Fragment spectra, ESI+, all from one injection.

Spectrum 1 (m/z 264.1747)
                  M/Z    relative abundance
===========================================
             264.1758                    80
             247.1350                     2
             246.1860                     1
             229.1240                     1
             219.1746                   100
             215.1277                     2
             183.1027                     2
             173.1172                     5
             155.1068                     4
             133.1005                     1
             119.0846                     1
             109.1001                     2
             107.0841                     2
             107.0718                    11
Unknown. tR 468 s.

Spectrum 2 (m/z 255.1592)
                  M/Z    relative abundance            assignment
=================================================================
             219.1382                    20 C14H19O2+ (2 H2O lost)
             201.1274                     8 C14H17O+ (3 H2O lost)
             195.1017                    53 C11H15O3+ (C3H8O lost)
             183.1170                     8 C14H15+ (H8O4 lost)
             159.1170                    20 C12H15+ (C2H8O4 lost)
             157.1014                     8 C12H13+ (C2H10O4 lost)
             135.0805                   100             C9H11O+
             133.1012                     8             C10H13+
             121.1013                    22              C9H13+
             119.0856                    12              C9H11+
             111.0441                    92             C6H7O2+
             107.0856                    49              C8H11+
              83.0493                     9              C5H7O+
              81.0701                     8               C6H9+
The ion is C14H23O4+. Confidence 1.00. tR 428 s.

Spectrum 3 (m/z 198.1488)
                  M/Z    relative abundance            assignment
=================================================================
             198.1489                   100           precursor
             180.1383                    17 C11H18NO+ (H2O lost)
             170.1540                    18 C10H20NO+ (CO lost)
             163.1118                    22 C11H15O+ (H2O + NH3 lost)
             153.1274                    35 C10H17O+ (CH3NO lost)
             152.1435                    79 C10H18N+ (CH2O2 lost)
             145.1012                    38 C11H13+ (2 H2O + NH3 lost)
             135.1169                    89 C10H15+ (CH5NO2 lost)
             121.1012                    16 C9H13+ (C2H7NO2 lost)
             107.0856                    36 C8H11+ (C3H9NO2 lost)
             105.0700                    17 C8H9+ (C3H11NO2 lost)
              97.0649                    23              C6H9O+
              95.0856                    16              C7H11+
              93.0700                    34               C7H9+
The ion is C11H20NO2+. Confidence 1.00. tR 452 s.

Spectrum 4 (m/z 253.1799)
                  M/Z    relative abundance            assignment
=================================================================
             253.1791                    30           precursor
             235.1695                    34 C15H23O2+ (H2O lost)
             217.1589                    47 C15H21O+ (2 H2O lost)
             199.1483                    54 C15H19+ (3 H2O lost)
             173.1327                    83 C13H17+ (C2H8O3 lost)
             161.0962                    22
             159.1170                   100 C12H15+ (C3H10O3 lost)
             157.1014                    41 C12H13+ (C3H12O3 lost)
             147.1169                    30             C11H15+
             143.0857                    25
             133.1013                    31             C10H13+
             119.0856                    35              C9H11+
             107.0856                    19              C8H11+
             105.0700                    19               C8H9+
The ion is C15H25O3+. Confidence 1.00. tR 464 s.

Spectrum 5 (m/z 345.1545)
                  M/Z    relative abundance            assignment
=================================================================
             345.1567                    62           precursor
             217.1070                    30           C10H17O5+
             173.0811                    63            C8H13O4+
             155.0705                   100            C8H11O3+
             137.0599                     3
             129.0547                     5             C6H9O3+
             127.0753                     5            C7H11O2+
             121.1009                     2
             111.0442                    18             C6H7O2+
             107.0854                     3
             101.0599                     6             C5H9O2+
              85.0650                     3
              83.0858                     3
              83.0495                    11              C5H7O+
The ion is C16H25O8+. Confidence 0.99. tR 461 s.

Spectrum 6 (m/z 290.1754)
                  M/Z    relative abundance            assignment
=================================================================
             177.0910                    37           C11H13O2+
             145.0648                    45             C10H9O+
             126.0913                   100            C7H12NO+
             117.0699                    14               C9H9+
             115.0541                     1
              98.0964                    45             C6H12N+
The ion is C17H24NO3+. Confidence 0.99. tR 470 s.

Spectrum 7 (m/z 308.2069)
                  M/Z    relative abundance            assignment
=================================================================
             291.1810                     8 C14H27O6+ (NH3 lost)
             273.1699                    34 C14H25O5+ (H2O + NH3 lost)
             229.1435                     8 C12H21O4+ (C2H9NO2 lost)
             215.1280                   100 C11H19O4+ (C3H11NO2 lost)
             199.1329                    10           C11H19O3+
             197.1173                    17           C11H17O3+
             195.0652                     3
             189.1122                     4
             126.0914                     4
             125.0962                     8             C8H13O+
             107.0856                     2
             103.0754                     9            C5H11O2+
              99.0441                     4
              97.1013                     7              C7H13+
Likely formula C14H26O6 ([M+NH4]+, ion C14H30NO6+). Confidence 1.00. tR 427 s.
Possible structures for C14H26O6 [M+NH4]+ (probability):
13% COCCOCCOC(=O)CCCCCCCC(=O)O (in silico)
87% other

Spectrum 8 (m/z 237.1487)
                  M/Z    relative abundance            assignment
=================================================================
             237.1484                     8           precursor
             219.1382                    15 C14H19O2+ (H2O lost)
             201.1274                     5 C14H17O+ (2 H2O lost)
             179.1068                     8 C11H15O2+ (C3H6O lost)
             177.1274                     6 C12H17O+ (C2H4O2 lost)
             161.0962                     6 C11H13O+ (C3H8O2 lost)
             159.1170                    18 C12H15+ (C2H6O3 lost)
             157.1013                     6 C12H13+ (C2H8O3 lost)
             133.1012                     8             C10H13+
             121.1012                    19              C9H13+
             119.0856                    14              C9H11+
             111.0441                   100             C6H7O2+
              83.0493                    16
              81.0701                     5               C6H9+
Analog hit: 7-methylidene-10-oxo-4-propan-2-ylundec-5-enoic acid | C=C(C=CC(CCC(=O)O)C(C)C)CCC(C)=O | [M+H]+ | delta -16.0313 | -CH4. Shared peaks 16, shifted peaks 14. Likely C14H20O3, observed as [M+H]+. The link is tentative. tR 427 s.

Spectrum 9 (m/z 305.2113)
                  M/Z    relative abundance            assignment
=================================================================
             305.2115                    17           precursor
             287.2008                    30 C19H27O2+ (H2O lost)
             269.1902                    17 C19H25O+ (2 H2O lost)
             259.2059                    14 C18H27O+ (CH2O2 lost)
             245.1902                    16 C17H25O+ (C2H4O2 lost)
             227.1795                    13 C17H23+ (C2H6O3 lost)
             209.1173                   100 C12H17O3+ (C7H12 lost)
             167.1069                    13           C10H15O2+
             149.0963                    23            C10H13O+
             131.0854                    11             C10H11+
             126.0915                    25
             121.1013                    15              C9H13+
             119.0855                    12              C9H11+
              95.0857                    10              C7H11+
The ion is C19H29O3+. Confidence 1.00. tR 473 s.

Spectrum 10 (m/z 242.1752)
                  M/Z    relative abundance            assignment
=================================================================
             242.1718                    29
             225.1484                     2
             210.1491                   100 C12H20NO2+ (CH4O lost)
             207.1382                     3
             182.1542                    45 C11H20NO+ (C2H4O2 lost)
             179.1430                     1
             168.1385                     1
             161.1327                     1
             134.0712                     2
             126.0913                     2
             121.1014                     1
             111.0442                     1
             105.0337                     1
             100.1122                     9             C6H14N+
The ion is C13H24NO3+. Confidence 1.00. tR 436 s.

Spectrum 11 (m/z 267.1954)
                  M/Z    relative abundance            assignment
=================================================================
             267.1953                   100           precursor
             249.1847                    71 C16H25O2+ (H2O lost)
             231.1742                    37 C16H23O+ (2 H2O lost)
             213.1636                    98 C16H21+ (3 H2O lost)
             203.1793                     5 C15H23+ (CH2O2 + H2O lost)
             189.1635                     9 C14H21+ (C2H6O3 lost)
             175.1116                    14
             173.1324                    10 C13H17+ (C3H10O3 lost)
             171.1167                    14 C13H15+ (C3H12O3 lost)
             161.1324                     7             C12H17+
             157.1011                    13
             149.0960                     6            C10H13O+
             147.1167                     9             C11H15+
             133.1010                    11             C10H13+
Likely formula C16H26O3 ([M+H]+, ion C16H27O3+). Confidence 0.95. tR 449 s.

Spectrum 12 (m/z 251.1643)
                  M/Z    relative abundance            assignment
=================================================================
             251.1636                    41           precursor
             233.1539                   100 C15H21O2+ (H2O lost)
             191.1431                    69 C13H19O+ (C2H4O2 lost)
             175.1120                    38 C12H15O+ (C3H8O2 lost)
             173.1327                    58 C13H17+ (C2H6O3 lost)
             147.1170                    30             C11H15+
             145.1013                    23             C11H13+
             133.1013                    51             C10H13+
             131.0857                    38             C10H11+
             121.1013                    19              C9H13+
             109.1013                    69              C8H13+
             107.0856                    37              C8H11+
             105.0700                    24               C8H9+
              99.0442                    72             C5H7O2+
The ion is C15H23O3+. Confidence 1.00. tR 433 s.

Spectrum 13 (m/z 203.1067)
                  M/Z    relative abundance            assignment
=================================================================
             203.1068                   100           precursor
             185.0963                    52 C13H13O+ (H2O lost)
             175.1120                     2
             175.0754                     2
             170.0729                     2
             161.0964                     8 C11H13O+ (C2H2O lost)
             159.1174                     1
             157.1014                     2 C12H13+ (CH2O2 lost)
             143.0859                     2 C11H11+ (C2H4O2 lost)
             107.0856                     2
              97.1014                     4
              91.0215                     2
              83.0857                     3              C6H11+
              77.0059                     5
The ion is C13H15O2+. Confidence 1.00. tR 469 s.

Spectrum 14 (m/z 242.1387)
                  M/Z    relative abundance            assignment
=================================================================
             225.1127                     1
             149.0599                   100 C9H9O2+ (C3H11NO2 lost)
             109.0650                     1
             105.0336                    18              C7H5O+
             103.0754                     2
The ion is C12H20NO4+. Class: Benzene and substituted derivatives. Confidence 1.00. tR 457 s.

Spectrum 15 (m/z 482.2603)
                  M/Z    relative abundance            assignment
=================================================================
             433.2091                    14
             403.1968                    13 C19H31O9+ (C2H9NO2 lost)
             261.1325                    20
             249.1335                    25           C11H21O6+
             217.1074                   100           C10H17O5+
             187.0967                    88            C9H15O4+
             173.0811                    39            C8H13O4+
             161.0810                    31            C7H13O4+
             155.0704                    83            C8H11O3+
             143.0704                    30            C7H11O3+
             129.0547                    19             C6H9O3+
             115.0754                    19            C6H11O2+
             111.0442                    49             C6H7O2+
              83.0493                    10              C5H7O+
Likely formula C21H36O11 ([M+NH4]+, ion C21H40NO11+). Confidence 0.94. tR 438 s.

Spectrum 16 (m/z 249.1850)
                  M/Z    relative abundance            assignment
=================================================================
             249.1850                   100           precursor
             231.1739                    38 C16H23O+ (H2O lost)
             231.1387                    70
             231.1020                    44
             213.1638                    85 C16H21+ (2 H2O lost)
             203.1426                    36 C14H19O+ (C2H6O lost)
             189.1275                    98 C13H17O+ (C3H8O lost)
             171.1170                    57 C13H15+ (C3H10O2 lost)
             161.1329                    36 C12H17+ (C4H8O2 lost)
             145.1016                    33             C11H13+
             133.1017                    40             C10H13+
             119.0857                    36              C9H11+
             115.0755                    52            C6H11O2+
             111.0441                    67             C6H7O2+
The ion is C16H25O2+. Confidence 0.99. tR 452 s.

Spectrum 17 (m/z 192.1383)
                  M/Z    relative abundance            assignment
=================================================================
             192.1384                   100           precursor
             119.0492                    94 C8H7O+ (*C(=O)c1cccc(C)c1)
             109.0649                     2
             100.0758                    11 C5H10NO+ (*C(=O)N(CC)CC)
              91.0542                     3
Best structure, with high confidence: DEET, CCN(CC)C(=O)c1cccc(C)c1 (C12H17NO, [M+H]+). Class: Benzene and substituted derivatives. Confidence 0.94. tR 457 s.
Possible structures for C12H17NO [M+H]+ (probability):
94% DEET, CCN(CC)C(=O)c1cccc(C)c1
6% other

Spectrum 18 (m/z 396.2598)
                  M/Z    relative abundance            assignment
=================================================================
             361.2050                     6
             361.1644                    10
             261.1338                    30
             255.1600                     6
             217.1074                   100           C10H17O5+
             214.1206                     8
             173.0813                    53            C8H13O4+
             163.1329                    68            C8H19O3+
             155.0704                    79            C8H11O3+
             145.1224                    15            C8H17O2+
             129.0544                     8             C6H9O3+
             111.0443                    27             C6H7O2+
             107.0703                    30            C4H11O3+
              89.0598                    44             C4H9O2+
Likely formula C18H34O8 ([M+NH4]+, ion C18H38NO8+). Confidence 0.99. tR 475 s.
Possible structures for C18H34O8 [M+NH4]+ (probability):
19% CCCCOCCOCCOC(=O)CCCCC(=O)OCCOCCO (in silico)
81% other

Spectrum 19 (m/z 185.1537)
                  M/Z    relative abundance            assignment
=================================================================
             185.1538                    71           precursor
             167.1433                     8 C11H19O+ (H2O lost)
             149.1327                    48 C11H17+ (2 H2O lost)
             123.1169                    17 C9H15+ (C2H6O2 lost)
             121.1013                    23 C9H13+ (C2H8O2 lost)
             109.1013                   100 C8H13+ (C3H8O2 lost)
             107.0857                    40 C8H11+ (C3H10O2 lost)
              97.1013                    10 C7H13+ (C4H8O2 lost)
              95.0856                     9 C7H11+ (C4H10O2 lost)
              93.0700                    37 C7H9+ (C4H12O2 lost)
              85.0650                    24              C5H9O+
              83.0857                    13              C6H11+
              81.0701                    27               C6H9+
              79.0545                     8               C6H7+
Likely formula C11H20O2 ([M+H]+, ion C11H21O2+). Confidence 0.91. tR 463 s.

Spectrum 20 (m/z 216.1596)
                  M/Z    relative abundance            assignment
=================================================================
             216.1598                     3           precursor
             199.1332                     2
             188.0188                     3
             181.1226                     3
             176.0192                     3
             175.0157                     3
             174.1491                    11 C9H20NO2+ (C2H2O lost)
             170.1177                   100 C9H16NO2+ (C2H6O lost)
             153.1277                     2
             135.1166                     2
             128.1071                    58 C7H14NO+ (*CN(CCCC)C(C)=O)
             116.1070                     2
              86.0966                    86             C5H12N+
              86.0601                     2
Best structure, with high confidence: Ethyl 3-(N-butylacetamido)propionate, CCCCN(CCC(=O)OCC)C(C)=O (C11H21NO3, [M+H]+). Class: Carboxylic acids and derivatives. Confidence 0.96. tR 434 s.
Possible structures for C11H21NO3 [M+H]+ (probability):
96% Ethyl 3-(N-butylacetamido)propionate, CCCCN(CCC(=O)OCC)C(C)=O
4% other

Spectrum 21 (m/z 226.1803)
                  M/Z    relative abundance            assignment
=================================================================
             226.1804                   100           precursor
             208.1698                    17 C13H22NO+ (H2O lost)
             198.1854                    10
             181.1588                    12 C12H21O+ (CH3NO lost)
             180.1748                    75 C12H22N+ (CH2O2 lost)
             173.1326                    10 C13H17+ (2 H2O + NH3 lost)
             163.1483                    34 C12H19+ (CH5NO2 lost)
             121.1013                    16              C9H13+
             107.0856                    18              C8H11+
              97.1013                    14              C7H13+
              95.0856                    22              C7H11+
              93.0700                    11               C7H9+
              83.0857                    21              C6H11+
              81.0701                    25               C6H9+
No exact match. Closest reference: Brassylic acid, O=C(O)CCCCCCCCCCCC(=O)O ([M+H-H2O]+ 227.1642), shifted by -0.9840 (+HN -O). 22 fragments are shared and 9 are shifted. That gives C13H24NO2+. Likely change: O replaced by NH (such as acid to amide). Treat the relationship as a lead only. tR 447 s.

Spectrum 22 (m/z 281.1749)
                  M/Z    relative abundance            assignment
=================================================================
             281.1748                   100           precursor
             263.1642                    12 C16H23O3+ (H2O lost)
             235.1695                    18 C15H23O2+ (CH2O2 lost)
             221.1540                    14 C14H21O2+ (C2H4O2 lost)
             203.1433                    13 C14H19O+ (C2H6O3 lost)
             175.1484                    10             C13H19+
             153.0913                    12            C9H13O2+
             151.0756                    64            C9H11O2+
             135.0805                    13             C9H11O+
             125.0962                    11             C8H13O+
             123.0806                    32             C8H11O+
             111.0806                    89             C7H11O+
              99.0442                    13             C5H7O2+
              93.0700                    12               C7H9+
The ion is C16H25O4+. Confidence 1.00. tR 430 s.

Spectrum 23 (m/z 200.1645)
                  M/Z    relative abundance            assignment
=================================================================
             200.1657                    11           precursor
             183.1381                    23 C11H19O2+ (NH3 lost)
             165.1276                    45 C11H17O+ (H2O + NH3 lost)
             147.1169                    64 C11H15+ (2 H2O + NH3 lost)
             123.1169                    17 C9H15+ (C2H7NO2 lost)
             121.1013                    14 C9H13+ (C2H9NO2 lost)
             119.0856                    16 C9H11+ (C2H11NO2 lost)
             105.0700                    16 C8H9+ (C3H13NO2 lost)
              99.0805                    10             C6H11O+
              97.0649                    10              C6H9O+
              95.0856                    95              C7H11+
              91.0543                    12               C7H7+
              85.0650                    55              C5H9O+
              81.0701                   100               C6H9+
The ion is C11H22NO2+. Confidence 0.96. tR 467 s.

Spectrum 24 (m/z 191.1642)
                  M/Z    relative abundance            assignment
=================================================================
             173.1324                     1
             173.0963                    50
             149.0965                     4
             145.1015                     1
             131.0856                     1
             129.1275                     2
             117.0548                     2
             107.0704                    39 C4H11O3+ (C6H12 lost)
              89.0599                   100             C4H9O2+
              85.1014                    97              C6H13+
Likely formula C10H22O3 ([M+H]+, ion C10H23O3+). Class: Organooxygen compounds. Confidence 0.99. tR 455 s.
Possible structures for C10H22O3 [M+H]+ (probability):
29% 2-[2-(Hexyloxy)ethoxy]ethanol, CCCCCCOCCOCCO
4% 2-[2-(3-methylpentoxy)ethoxy]ethanol, CCC(C)CCOCCOCCO
67% other

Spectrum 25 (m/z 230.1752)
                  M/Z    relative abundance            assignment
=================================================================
             198.1488                   100 C11H20NO2+ (CH4O lost)
             180.1383                    13 C11H18NO+ (CH6O2 lost)
             170.1540                     7 C10H20NO+ (C2H4O2 lost)
             163.1118                     7 C11H15O+ (CH9NO2 lost)
             153.1274                    22 C10H17O+ (C2H7NO2 lost)
             152.1434                    20 C10H18N+ (C2H6O3 lost)
             145.1012                     3
             135.1168                    37 C10H15+ (C2H9NO3 lost)
             121.1012                     4
             107.0855                     8              C8H11+
              97.0648                     7              C6H9O+
              95.0855                     4              C7H11+
              93.0699                     6               C7H9+
              81.0701                     5               C6H9+
Likely formula C12H23NO3 ([M+H]+, ion C12H24NO3+). Confidence 1.00. tR 451 s.

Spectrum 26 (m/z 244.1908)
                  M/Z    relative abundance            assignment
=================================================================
             226.1802                   100 C13H24NO2+ (H2O lost)
             208.1696                    13 C13H22NO+ (2 H2O lost)
             198.1852                     5 C12H24NO+ (CH2O2 lost)
             181.1587                     6 C12H21O+ (CH5NO2 lost)
             180.1747                    30 C12H22N+ (CH2O2 + H2O lost)
             173.1326                     5 C13H17+ (H9NO3 lost)
             163.1482                    15 C12H19+ (CH7NO3 lost)
             121.1012                     5              C9H13+
             107.0855                     6              C8H11+
              97.1012                     4              C7H13+
              95.0856                     7              C7H11+
              93.0699                     3
              83.0857                     6              C6H11+
              81.0701                     8               C6H9+
Likely formula C13H25NO3 ([M+H]+, ion C13H26NO3+). Class: Fatty Acyls. Confidence 0.99. tR 448 s.
Possible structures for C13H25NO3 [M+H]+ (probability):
21% 13-amino-13-oxotridecanoic acid, NC(=O)CCCCCCCCCCCC(=O)O (in silico)
79% other

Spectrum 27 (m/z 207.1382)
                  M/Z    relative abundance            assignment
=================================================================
             207.1381                   100           precursor
             189.1276                    56 C13H17O+ (H2O lost)
             179.1433                    20  C12H19O+ (CO lost)
             165.1277                    42 C11H17O+ (C2H2O lost)
             161.1327                    26 C12H17+ (CH2O2 lost)
             151.0755                    43 C9H11O2+ (C4H8 lost)
             149.0962                    33 C10H13O+ (C3H6O lost)
             147.1169                    51 C11H15+ (C2H4O2 lost)
             123.0804                    17 C8H11O+ (C5H8O lost)
             121.1013                    18 C9H13+ (C4H6O2 lost)
             119.0857                    25 C9H11+ (C4H8O2 lost)
             109.1013                    33 C8H13+ (C5H6O2 lost)
             107.0856                    31              C8H11+
             105.0702                    16               C8H9+
The ion is C13H19O2+. Confidence 1.00. tR 441 s.

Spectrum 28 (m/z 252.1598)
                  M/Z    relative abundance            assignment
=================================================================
             252.1566                    23
             220.1335                    93 C13H18NO2+ (CH4O lost)
             179.0705                    24 C10H11O3+ (C4H11N lost)
             149.0599                   100             C9H9O2+
             121.0648                     3
             119.0493                     1
             100.0759                     1
              91.0543                     2
              75.0443                     2
Likely formula C14H21NO3 ([M+H]+, ion C14H22NO3+). Confidence 1.00. tR 440 s.
Possible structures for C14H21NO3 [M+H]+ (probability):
14% CCN(CC)C(=O)c1cccc(C(OC)OC)c1 (in silico)
4% N,N-diethyl-4-methoxy-3-(methoxymethyl)benzamide, CCN(CC)C(=O)c1ccc(OC)c(COC)c1
82% other

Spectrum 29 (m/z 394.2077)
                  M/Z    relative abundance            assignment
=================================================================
             377.1953                    13
             359.1846                    10
             359.1479                     9
             341.1752                    10
             291.1443                    20           C13H23O7+
             259.1177                    27           C12H19O6+
             205.1071                    50            C9H17O5+
             191.0913                    14            C8H15O5+
             187.0960                    15            C9H15O4+
             173.0812                    39            C8H13O4+
             155.0704                   100            C8H11O3+
             119.0704                    55            C5H11O3+
             101.0598                    50             C5H9O2+
              87.0442                    88             C4H7O2+
Likely formula C17H28O9 ([M+NH4]+, ion C17H32NO9+). Class: Carboxylic acids and derivatives. Confidence 0.98. tR 459 s.

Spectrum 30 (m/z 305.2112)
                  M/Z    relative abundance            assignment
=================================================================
             305.2122                    42           precursor
             287.2006                   100 C19H27O2+ (H2O lost)
             269.1903                    82 C19H25O+ (2 H2O lost)
             259.2058                    61 C18H27O+ (CH2O2 lost)
             245.1904                    34 C17H25O+ (C2H4O2 lost)
             241.1953                    36 C18H25+ (CH2O2 + H2O lost)
             227.1792                    33 C17H23+ (C2H6O3 lost)
             209.1173                    35 C12H17O3+ (C7H12 lost)
             201.1639                    39             C15H21+
             185.1326                    38             C14H17+
             145.1014                    26             C11H13+
             133.1013                    37             C10H13+
             119.0857                    28              C9H11+
              85.0650                    30              C5H9O+
Likely formula C19H28O3 ([M+H]+, ion C19H29O3+). Confidence 0.77. tR 442 s.

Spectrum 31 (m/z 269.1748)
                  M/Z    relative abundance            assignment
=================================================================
             251.1644                    16 C15H23O3+ (H2O lost)
             233.1539                    26 C15H21O2+ (2 H2O lost)
             215.1434                     7 C15H19O+ (3 H2O lost)
             191.1432                    20 C13H19O+ (C2H6O3 lost)
             175.1120                    10 C12H15O+ (C3H10O3 lost)
             173.1327                    18 C13H17+ (C2H8O4 lost)
             151.1119                     6            C10H15O+
             147.1170                     7             C11H15+
             133.1013                    13             C10H13+
             131.0856                     9             C10H11+
             123.1169                     9              C9H15+
             109.1013                    15              C8H13+
             107.0856                    11              C8H11+
              99.0442                   100             C5H7O2+
The ion is C15H25O4+. Confidence 1.00. tR 433 s.

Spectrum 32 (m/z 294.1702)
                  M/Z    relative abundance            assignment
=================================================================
             181.0860                   100           C10H13O3+
             166.0626                     1
             157.0497                     1
             151.0755                     7            C9H11O2+
             126.0914                    51            C7H12NO+
              98.0965                    20             C6H12N+
The ion is C16H24NO4+. Confidence 1.00. tR 439 s.

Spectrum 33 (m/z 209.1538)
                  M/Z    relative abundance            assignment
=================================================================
             209.1533                    51           precursor
             191.1431                    32 C13H19O+ (H2O lost)
             173.1326                    29 C13H17+ (2 H2O lost)
             165.1275                    23 C11H17O+ (C2H4O lost)
             151.1120                    35 C10H15O+ (C3H6O lost)
             149.1327                    23 C11H17+ (C2H4O2 lost)
             149.0964                    16 C10H13O+ (C3H8O lost)
             147.1169                   100 C11H15+ (C2H6O2 lost)
             133.1013                    29 C10H13+ (C3H8O2 lost)
             131.0858                    18 C10H11+ (C3H10O2 lost)
             123.0806                    21 C8H11O+ (C5H10O lost)
             107.0856                    34              C8H11+
             105.0700                    16               C8H9+
              93.0700                    16               C7H9+
The ion is C13H21O2+. Confidence 1.00. tR 468 s.

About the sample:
Source given for the study: environmental samples
Instrument: Q Exactive
Study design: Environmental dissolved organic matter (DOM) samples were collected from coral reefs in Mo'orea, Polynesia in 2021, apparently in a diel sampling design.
Setting: coral reef
Material: reef water dissolved organic matter
Project: Moorea2021 Diel PearlJam Recharge
Repository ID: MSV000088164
